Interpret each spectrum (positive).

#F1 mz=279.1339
[95.0853,2 111.0438,2 121.0280,6[C7H5O2+] 123.0551,3 130.0497,5[C5H8NO3+] 135.0805,2 146.0836,9 149.0231,4[C8H5O3+] 150.1274,8[C10H16N+] 160.0995,3 165.8858,2 167.0853,3 175.1226,9[C11H15N2+] 177.0544,3 188.0942,16[C11H12N2O+•] 190.1220,3 201.0909,3 203.1176,48[C12H15N2O+] 211.9761,3 219.0559,2 219.1488,3 220.1327,2 223.0754,3 233.1166,2 233.1283,7[C13H17N2O2+] 233.1644,4 247.1075,100[C13H15N2O3+] 255.8809,4 261.1242,3 261.1596,19 262.1428,3 279.1340,23[C14H19N2O4+ precursor]]
Identity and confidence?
Ion formula probably C14H19N2O4+. Retention 186 s.

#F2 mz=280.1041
[70.0648,2 72.0805,2 85.0280,3 95.0491,2 107.0854,2 113.0230,14[C5H5O3+] 124.0754,3 136.0616,33[C5H6N5+] 136.0754,9[C8H10NO+] 145.0496,3 150.0908,2 150.1273,4 160.0614,4[C7H6N5+] 176.1072,4 178.0715,2 178.0862,3 188.0564,100[C8H6N5O+] 204.1385,2 206.0670,18[C8H8N5O2+] 206.0791,3 216.0515,3 216.1379,3 220.0827,45[C9H10N5O2+] 220.1333,2 222.1118,4 234.1486,7 244.1328,5 248.0773,14[C10H10N5O3+] 248.0903,2 248.1275,2 262.1071,3 262.1434,28 262.1797,11 280.1037,74[C11H14N5O4+ precursor]]
Annotation?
Ion C11H14N5O4+, likely [M+H]+ of C11H13N5O4; structure open. Likely class: Carboxylic acids and derivatives. Retention 180 s.
Possible structures for C11H13N5O4 [M+H]+ (probability): COC(=O)CC(Nc1ncnc2nc[nH]c12)C(=O)OC (in silico) 17% | other 83%

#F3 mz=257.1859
[71.0602,1 95.0853,4[C7H11+] 99.0915,38[C5H11N2+] 211.1804,17[C12H23N2O+] 257.1859,100[C13H25N2O3+ precursor]]
Best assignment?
The ion is C13H25N2O3+. Likely class: Carboxylic acids and derivatives. Retention 182 s.

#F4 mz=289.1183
[70.0651,1 72.0805,2 83.0490,1 116.0705,2 121.0647,1 130.0500,1 228.0885,2 229.0970,1 230.1541,3 237.9087,1 243.1125,64[C14H15N2O2+] 271.1075,3[C15H15N2O3+] 271.1440,5 289.1178,100[C15H17N2O4+ precursor]]
Which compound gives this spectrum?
Ion C15H17N2O4+, likely [M+H]+ of C15H16N2O4; structure open. Retention 182 s.

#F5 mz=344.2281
[87.0440,2 89.0596,100[C4H9O2+ (piece *CCOCCO)] 133.0859,67[C6H13O3+ (piece *CCOCCOCCO)] 177.1120,18[C8H17O4+ (piece *CCOCCOCCOCCO)] 221.1383,3 239.1487,3 283.1749,4 327.2010,41[C14H31O8+]]
Annotation?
[M+NH4]+ of C14H30O8: heptaethylene glycol, OCCOCCOCCOCCOCCOCCOCCO. Likely class: Organooxygen compounds. Retention 179 s.
Possible structures for C14H30O8 [M+NH4]+ (probability): heptaethylene glycol, OCCOCCOCCOCCOCCOCCOCCO 96% | other 4%

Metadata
MS platform: Orbitrap Fusion Lumos
Preparation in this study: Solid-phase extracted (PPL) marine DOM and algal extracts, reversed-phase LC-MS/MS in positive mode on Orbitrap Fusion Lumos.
This injection: method: positive mode, MS2, Orbitrap Fusion Lumos; material: algal extract
Project: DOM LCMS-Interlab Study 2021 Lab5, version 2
